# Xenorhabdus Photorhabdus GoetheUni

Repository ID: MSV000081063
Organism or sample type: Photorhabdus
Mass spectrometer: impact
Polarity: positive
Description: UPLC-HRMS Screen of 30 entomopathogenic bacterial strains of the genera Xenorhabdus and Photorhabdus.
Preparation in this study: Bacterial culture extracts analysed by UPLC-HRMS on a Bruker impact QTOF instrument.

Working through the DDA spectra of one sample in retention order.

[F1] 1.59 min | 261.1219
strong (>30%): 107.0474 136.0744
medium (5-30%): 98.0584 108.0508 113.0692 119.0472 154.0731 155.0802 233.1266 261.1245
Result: [M+H]+ of C14H16N2O3. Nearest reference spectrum cyclo(tyrosyl-prolyl), O=C1NC(Cc2ccc(O)cc2)C(=O)N2CCCC12; the fit is partial, so an isomer is as likely.
Peak assignments: 233.1266 C13H17N2O2+ (loss of CO); 155.0802 C7H11N2O2+; 136.0744 C8H10NO+; 119.0472 C8H7O+; 113.0692 C5H9N2O+; 107.0474 C7H7O+; 98.0584 C5H8NO+

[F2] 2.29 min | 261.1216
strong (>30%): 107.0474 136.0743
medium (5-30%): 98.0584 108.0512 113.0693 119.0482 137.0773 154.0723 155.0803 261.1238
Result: Putatively cyclo(tyrosyl-prolyl) (C14H16N2O3, [M+H]+): O=C1NC(Cc2ccc(O)cc2)C(=O)N2CCCC12. Compound class: Organic acids and derivatives > Carboxylic acids and derivatives.
Peak assignments: 261.1238 C14H17N2O3+ (precursor); 155.0803 C7H11N2O2+; 136.0743 C8H10NO+ tyrosine immonium; 119.0482 C8H7O+; 113.0693 C5H9N2O+; 107.0474 C7H7O+ hydroxybenzyl; 98.0584 C5H8NO+

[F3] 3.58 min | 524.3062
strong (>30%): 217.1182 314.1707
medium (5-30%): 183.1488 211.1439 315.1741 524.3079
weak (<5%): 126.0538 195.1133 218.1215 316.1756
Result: C25H42N5O7+; most likely C25H41N5O7 as [M+H]+. No structure assigned. (p = 0.99).
Structure candidates for C25H41N5O7 [M+H]+, most likely first: 0.16 CCC(C)C(NC(=O)C1CCCN1)C(=O)N1CCCC1C(=O)N1CCCC1C(=O)NC(C(=O)O)C(C)O (in silico); 0.08 CC(C)CC(NC(=O)C1CCCN1)C(=O)N1CCCC1C(=O)N1CCCC1C(=O)NC(C(=O)O)C(C)O (in silico); 0.76 none of these
Peak assignments: 524.3079 C25H42N5O7+ (precursor); 183.1488 C10H19N2O+

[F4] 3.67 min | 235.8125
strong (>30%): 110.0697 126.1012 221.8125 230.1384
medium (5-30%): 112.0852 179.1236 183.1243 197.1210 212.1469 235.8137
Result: Not annotated.

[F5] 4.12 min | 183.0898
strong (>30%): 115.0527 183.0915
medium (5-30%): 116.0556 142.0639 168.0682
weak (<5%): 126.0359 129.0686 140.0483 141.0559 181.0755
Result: Neutral formula C12H10N2 ([M+H]+); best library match Harman, SMILES Cc1nccc2c1[nH]c1ccccc12. Regioisomers cannot be ruled out by MS2.
Peak assignments: 183.0915 C12H11N2+ (precursor); 142.0639 C10H8N+ (loss of C2H3N); 140.0483 C10H6N+ (loss of C2H5N); 129.0686 C10H9+ (loss of C2H2N2); 115.0527 C9H7+ (loss of C3H4N2)

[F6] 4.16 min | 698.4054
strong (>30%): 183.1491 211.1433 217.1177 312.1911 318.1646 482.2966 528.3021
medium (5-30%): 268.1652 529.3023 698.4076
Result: C32H56N7O10+; most likely C32H55N7O10 as [M+H]+. No structure assigned. Class: Polypeptides. (p = 0.99).
Peak assignments: 698.4076 C32H56N7O10+ (precursor); 211.1433 C11H19N2O2+; 183.1491 C10H19N2O+

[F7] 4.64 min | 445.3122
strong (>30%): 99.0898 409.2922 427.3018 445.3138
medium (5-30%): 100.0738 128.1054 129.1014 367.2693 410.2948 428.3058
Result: The ion is C20H41N6O5+. This ion alone may not settle the call. (p = 0.95).
Peak assignments: 445.3138 C20H41N6O5+ (precursor); 427.3018 C20H39N6O4+ (loss of H2O); 409.2922 C20H37N6O3+ (loss of 2 H2O); 367.2693 C19H35N4O3+ (loss of CH6N2O2); 129.1014 C6H13N2O+; 128.1054 C7H14NO+; 100.0738 C5H10NO+; 99.0898 C5H11N2+

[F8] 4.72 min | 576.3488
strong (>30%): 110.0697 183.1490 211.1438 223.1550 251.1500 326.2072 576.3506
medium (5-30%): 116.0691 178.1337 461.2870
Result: C28H46N7O6+; most likely C28H45N7O6 as [M+H]+. No structure assigned. Class: Polypeptides. (p = 1.00).
Structure candidates for C28H45N7O6 [M+H]+, most likely first: 0.13 CC(C)CC(NC(=O)C1CCCN1C(=O)C(CC(C)C)NC(=O)C(N)Cc1cnc[nH]1)C(=O)N1CCCC1C(=O)O; 0.04 CCC(C)C(NC(=O)C1CCCN1C(=O)C(NC(=O)C(N)Cc1cnc[nH]1)C(C)CC)C(=O)N1CCCC1C(=O)O (in silico); 0.03 CCC(C)C(NC(=O)C(N)Cc1cnc[nH]1)C(=O)N1CCCC1C(=O)NC(CC(C)C)C(=O)N1CCCC1C(=O)O (in silico); 0.80 none of these
Peak assignments: 576.3506 C28H46N7O6+ (precursor); 211.1438 C11H19N2O2+; 183.1490 C10H19N2O+; 116.0691 C5H10NO2+; 110.0697 C5H8N3+

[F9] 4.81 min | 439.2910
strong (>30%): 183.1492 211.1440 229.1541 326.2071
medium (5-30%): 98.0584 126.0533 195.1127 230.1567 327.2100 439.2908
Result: C22H39N4O5+; most likely C22H38N4O5 as [M+H]+. No structure assigned. Class: Polypeptides. (p = 0.98).
Structure candidates for C22H38N4O5 [M+H]+, most likely first: 0.09 CC(C)CC(N)C(=O)N1CCCC1C(=O)N1CCCC1C(=O)NC(CC(C)C)C(=O)O; 0.07 CCC(C)C(N)C(=O)N1CCCC1C(=O)N1CCCC1C(=O)NC(CC(C)C)C(=O)O (in silico); 0.04 CCC(C)C(NC(=O)C1CCCN1C(=O)C1CCCN1C(=O)C(N)CC(C)C)C(=O)O (in silico); 0.04 CCC(C)C(N)C(=O)N1CCCC1C(=O)N1CCCC1C(=O)NC(C(=O)O)C(C)CC (in silico); 0.76 none of these
Peak assignments: 439.2908 C22H39N4O5+ (precursor); 195.1127 C10H15N2O2+; 183.1492 C10H19N2O+; 126.0533 C6H8NO2+; 98.0584 C5H8NO+

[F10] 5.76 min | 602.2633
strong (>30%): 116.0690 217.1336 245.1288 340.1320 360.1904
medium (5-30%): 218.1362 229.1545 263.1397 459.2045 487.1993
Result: C29H40N5O7S+; most likely C29H39N5O7S as [M+H]+. No structure assigned. Class: Polypeptides. (p = 0.96).
Structure candidates for C29H39N5O7S [M+H]+, most likely first: 0.21 CSCCC(NC(=O)C1CCC(=O)N1)C(=O)N1CCCC1C(=O)NC(Cc1ccccc1)C(=O)N1CCCC1C(=O)O (in silico); 0.79 none of these
Peak assignments: 487.1993 C24H31N4O5S+; 116.0690 C5H10NO2+

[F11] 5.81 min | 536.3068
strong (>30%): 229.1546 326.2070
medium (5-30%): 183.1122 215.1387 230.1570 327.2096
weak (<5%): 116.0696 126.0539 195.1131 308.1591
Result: C26H42N5O7+; most likely C26H41N5O7 as [M+H]+. No structure assigned. Class: Polypeptides. (p = 1.00).
Structure candidates for C26H41N5O7 [M+H]+, most likely first: 0.10 CCC(C)C(NC(=O)C1CCCN1C(=O)C1CCCN1C(=O)C(NC(=O)C1CCC(=O)N1)C(C)C)C(=O)O (in silico); 0.06 CC(C)CC(NC(=O)C1CCCN1C(=O)C1CCCN1C(=O)C(NC(=O)C1CCC(=O)N1)C(C)C)C(=O)O (in silico); 0.84 none of these
Peak assignments: 308.1591 C15H22N3O4+; 215.1387 C10H19N2O3+; 183.1122 C9H15N2O2+

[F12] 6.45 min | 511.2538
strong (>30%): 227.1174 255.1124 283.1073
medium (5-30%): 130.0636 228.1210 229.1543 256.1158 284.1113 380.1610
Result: C27H35N4O6+; most likely C27H34N4O6 as [M+H]+. No structure assigned. (p = 0.96).
Peak assignments: 283.1073 C16H15N2O3+; 227.1174 C14H15N2O+; 130.0636 C9H8N+

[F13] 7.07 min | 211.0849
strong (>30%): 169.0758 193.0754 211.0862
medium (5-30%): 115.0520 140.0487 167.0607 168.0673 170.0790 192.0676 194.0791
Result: C13H10N2O, [M+H]+: 1-acetyl beta carboline or an isomer (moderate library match). CC(=O)c1nccc2c1[nH]c1ccccc12. Class: Harmala alkaloids.
Peak assignments: 211.0862 C13H11N2O+ (precursor); 193.0754 C13H9N2+ (loss of H2O); 169.0758 C11H9N2+ (loss of C2H2O); 167.0607 C11H7N2+ (loss of C2H4O)

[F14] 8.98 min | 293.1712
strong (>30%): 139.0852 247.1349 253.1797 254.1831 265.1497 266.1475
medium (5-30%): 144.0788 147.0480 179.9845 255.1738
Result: No annotation.

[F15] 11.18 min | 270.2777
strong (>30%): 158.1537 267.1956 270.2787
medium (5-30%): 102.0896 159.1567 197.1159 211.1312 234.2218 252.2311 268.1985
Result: C17H36NO+; most likely C17H35NO as [M+H]+. No structure assigned. (p = 0.94).
Structure candidates for C17H35NO [M+H]+, most likely first: 0.24 N-octylnonanamide, CCCCCCCCNC(=O)CCCCCCCC; 0.04 N-(2-ethylhexyl)-3,5,5-trimethylhexanamide, CCCCC(CC)CNC(=O)CC(C)CC(C)(C)C; 0.03 7-methyl-N-octyloctanamide, CCCCCCCCNC(=O)CCCCCC(C)C; 0.69 none of these
Peak assignments: 270.2787 C17H36NO+ (precursor); 158.1537 C9H20NO+; 102.0896 C5H12NO+

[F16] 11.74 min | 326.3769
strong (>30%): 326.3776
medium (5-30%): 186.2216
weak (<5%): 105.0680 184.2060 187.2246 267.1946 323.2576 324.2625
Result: [M]+ of C22H48N: Didecyl-dimethylammonium, CCCCCCCCCC[N+](C)(C)CCCCCCCCCC, or an isomer much like it. Class: Organonitrogen compounds. (p = 0.94).
Structure candidates for C22H48N [M]+, most likely first: 0.94 Didecyl-dimethylammonium, CCCCCCCCCC[N+](C)(C)CCCCCCCCCC; 0.06 none of these
Peak assignments: 326.3776 C22H48N+ (precursor); 186.2216 C12H28N+; 184.2060 C12H26N+
